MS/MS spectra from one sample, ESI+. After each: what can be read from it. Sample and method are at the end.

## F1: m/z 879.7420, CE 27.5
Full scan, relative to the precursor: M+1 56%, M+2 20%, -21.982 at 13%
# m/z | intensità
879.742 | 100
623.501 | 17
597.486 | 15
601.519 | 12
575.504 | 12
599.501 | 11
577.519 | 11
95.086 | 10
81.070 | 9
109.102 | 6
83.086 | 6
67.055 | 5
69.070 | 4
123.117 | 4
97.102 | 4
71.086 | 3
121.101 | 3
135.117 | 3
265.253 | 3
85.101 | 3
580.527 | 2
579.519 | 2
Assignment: C55H100NaO6+; most likely C55H100O6 as [M+Na]+. No structure assigned. Class: Glycerolipids. (p = 0.93). RT 20.7 min.
Fragment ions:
- 879.742: C55H100NaO6+ precursor
- 623.501: C39H68NaO4+
- 599.501: C37H68NaO4+
- 597.486: C37H66NaO4+
- 265.253: C18H33O+
- 109.102: C8H13+
- 97.102: C7H13+
- 95.086: C7H11+
- 85.101: C6H13+
- 83.086: C6H11+
- 81.070: C6H9+
- 71.086: C5H11+
- 69.070: C5H9+
- 67.055: C5H7+

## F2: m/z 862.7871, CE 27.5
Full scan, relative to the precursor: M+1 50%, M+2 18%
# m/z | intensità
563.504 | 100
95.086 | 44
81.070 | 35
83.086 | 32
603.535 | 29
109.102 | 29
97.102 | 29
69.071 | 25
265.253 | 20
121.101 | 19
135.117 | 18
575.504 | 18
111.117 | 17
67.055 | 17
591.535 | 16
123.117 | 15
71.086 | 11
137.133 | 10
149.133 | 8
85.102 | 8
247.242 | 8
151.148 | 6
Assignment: Lipid: TG 51:2 (C54H100O6, [M+NH4]+). RT 20.7 min.
Fragment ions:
- 603.535: C39H71O4+
- 591.535: C38H71O4+
- 575.504: C37H67O4+
- 563.504: C36H67O4+
- 265.253: C18H33O+
- 247.242: C18H31+
- 151.148: C11H19+
- 137.133: C10H17+
- 111.117: C8H15+
- 109.102: C8H13+
- 97.102: C7H13+
- 95.086: C7H11+
- 85.102: C6H13+
- 83.086: C6H11+
- 81.070: C6H9+
- 71.086: C5H11+
- 69.071: C5H9+
- 67.055: C5H7+

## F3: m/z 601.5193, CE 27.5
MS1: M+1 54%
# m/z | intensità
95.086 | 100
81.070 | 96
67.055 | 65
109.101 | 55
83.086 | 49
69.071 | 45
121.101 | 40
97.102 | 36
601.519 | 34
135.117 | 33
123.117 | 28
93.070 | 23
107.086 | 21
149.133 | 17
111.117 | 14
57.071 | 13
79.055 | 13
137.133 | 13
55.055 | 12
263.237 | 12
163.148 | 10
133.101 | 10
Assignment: Composition C39H69O4+; not identified further. (p = 0.99). RT 20.7 min.
Fragment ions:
- 601.519: C39H69O4+ precursor
- 163.148: C12H19+
- 137.133: C10H17+
- 133.101: C10H13+
- 111.117: C8H15+
- 109.101: C8H13+
- 107.086: C8H11+
- 97.102: C7H13+
- 95.086: C7H11+
- 93.070: C7H9+
- 83.086: C6H11+
- 81.070: C6H9+
- 79.055: C6H7+
- 69.071: C5H9+
- 67.055: C5H7+
- 57.071: C4H9+
- 55.055: C4H7+

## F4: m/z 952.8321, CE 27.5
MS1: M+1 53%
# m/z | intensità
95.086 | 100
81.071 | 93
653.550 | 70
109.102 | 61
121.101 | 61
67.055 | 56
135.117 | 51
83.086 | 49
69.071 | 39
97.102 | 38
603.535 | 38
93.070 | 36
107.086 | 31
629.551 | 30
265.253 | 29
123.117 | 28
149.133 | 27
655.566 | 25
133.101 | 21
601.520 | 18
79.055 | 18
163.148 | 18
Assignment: triacylglycerol; TG 58:6; C61H106O6; [M+NH4]+. Sum composition; the individual chains are not resolved. RT 20.7 min.
Fragment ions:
- 629.551: C41H73O4+
- 603.535: C39H71O4+
- 601.520: C39H69O4+
- 265.253: C18H33O+
- 163.148: C12H19+
- 133.101: C10H13+
- 109.102: C8H13+
- 107.086: C8H11+
- 97.102: C7H13+
- 95.086: C7H11+
- 93.070: C7H9+
- 83.086: C6H11+
- 81.071: C6H9+
- 79.055: C6H7+
- 69.071: C5H9+
- 67.055: C5H7+

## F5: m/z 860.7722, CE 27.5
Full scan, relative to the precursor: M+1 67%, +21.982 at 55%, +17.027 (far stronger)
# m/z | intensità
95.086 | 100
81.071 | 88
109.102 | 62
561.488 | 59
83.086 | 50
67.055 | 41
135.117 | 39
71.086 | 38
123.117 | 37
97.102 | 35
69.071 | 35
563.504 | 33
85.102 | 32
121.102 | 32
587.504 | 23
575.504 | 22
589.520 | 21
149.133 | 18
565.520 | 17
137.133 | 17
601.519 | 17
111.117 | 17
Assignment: [M+NH4]+ of TG 51:3, C54H98O6 (rule-based lipid annotation). RT 20.7 min.
Fragment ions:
- 589.520: C38H69O4+
- 587.504: C38H67O4+
- 575.504: C37H67O4+
- 565.520: C36H69O4+
- 563.504: C36H67O4+
- 561.488: C36H65O4+
- 137.133: C10H17+
- 111.117: C8H15+
- 109.102: C8H13+
- 97.102: C7H13+
- 95.086: C7H11+
- 85.102: C6H13+
- 83.086: C6H11+
- 81.071: C6H9+
- 71.086: C5H11+
- 69.071: C5H9+
- 67.055: C5H7+

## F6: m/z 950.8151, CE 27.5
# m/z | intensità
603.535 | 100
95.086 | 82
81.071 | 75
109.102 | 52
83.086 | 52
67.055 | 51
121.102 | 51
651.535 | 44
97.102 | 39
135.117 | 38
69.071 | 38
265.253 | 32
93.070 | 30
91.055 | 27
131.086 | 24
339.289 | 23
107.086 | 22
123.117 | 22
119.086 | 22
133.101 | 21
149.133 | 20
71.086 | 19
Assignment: [M+NH4]+ of TG 58:7, C61H104O6 (rule-based lipid annotation). Sum composition; the individual chains are not resolved. RT 20.7 min.
Fragment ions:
- 651.535: C43H71O4+
- 603.535: C39H71O4+
- 265.253: C18H33O+
- 133.101: C10H13+
- 131.086: C10H11+
- 119.086: C9H11+
- 109.102: C8H13+
- 107.086: C8H11+
- 97.102: C7H13+
- 95.086: C7H11+
- 93.070: C7H9+
- 91.055: C7H7+
- 83.086: C6H11+
- 81.071: C6H9+
- 71.086: C5H11+
- 69.071: C5H9+
- 67.055: C5H7+

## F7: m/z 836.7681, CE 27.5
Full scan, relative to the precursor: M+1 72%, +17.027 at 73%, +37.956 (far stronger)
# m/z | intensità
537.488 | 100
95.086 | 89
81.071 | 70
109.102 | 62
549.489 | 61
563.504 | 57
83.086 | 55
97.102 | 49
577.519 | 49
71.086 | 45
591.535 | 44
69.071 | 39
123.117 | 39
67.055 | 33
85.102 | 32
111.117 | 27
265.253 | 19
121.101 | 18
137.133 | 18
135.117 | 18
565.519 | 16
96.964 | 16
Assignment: triacylglycerol; TG 49:1; C52H98O6; [M+NH4]+. Only the total of carbons and double bonds is known. RT 20.7 min.
Fragment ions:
- 591.535: C38H71O4+
- 577.519: C37H69O4+
- 565.519: C36H69O4+
- 563.504: C36H67O4+
- 549.489: C35H65O4+
- 537.488: C34H65O4+
- 265.253: C18H33O+
- 137.133: C10H17+
- 111.117: C8H15+
- 109.102: C8H13+
- 97.102: C7H13+
- 95.086: C7H11+
- 85.102: C6H13+
- 83.086: C6H11+
- 81.071: C6H9+
- 71.086: C5H11+
- 69.071: C5H9+
- 67.055: C5H7+

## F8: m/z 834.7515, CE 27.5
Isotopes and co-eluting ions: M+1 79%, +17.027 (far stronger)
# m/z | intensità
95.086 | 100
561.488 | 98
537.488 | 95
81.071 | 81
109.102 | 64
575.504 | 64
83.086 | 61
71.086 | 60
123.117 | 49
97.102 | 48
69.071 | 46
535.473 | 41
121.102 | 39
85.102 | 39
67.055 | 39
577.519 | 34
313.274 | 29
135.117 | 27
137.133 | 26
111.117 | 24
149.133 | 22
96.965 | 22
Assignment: triacylglycerol; TG 49:2; C52H96O6; [M+NH4]+. RT 20.7 min.
Fragment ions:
- 575.504: C37H67O4+
- 561.488: C36H65O4+
- 537.488: C34H65O4+
- 535.473: C34H63O4+
- 313.274: C19H37O3+
- 137.133: C10H17+
- 111.117: C8H15+
- 109.102: C8H13+
- 97.102: C7H13+
- 95.086: C7H11+
- 85.102: C6H13+
- 83.086: C6H11+
- 81.071: C6H9+
- 71.086: C5H11+
- 69.071: C5H9+
- 67.055: C5H7+

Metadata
Organism: Homo sapiens
MS platform: Thermo Q Exactive Orbitrap
Material: adipose tissue
Extract: hexane phase (neutral lipids)
Clinical group: healthy
Sample metadata: extraction phase: HEX; chromatography: Reversed phase; Thermo Accucore C18 (150 x 2.1mm,2.6um); sample source: Gluteal WAT
Project: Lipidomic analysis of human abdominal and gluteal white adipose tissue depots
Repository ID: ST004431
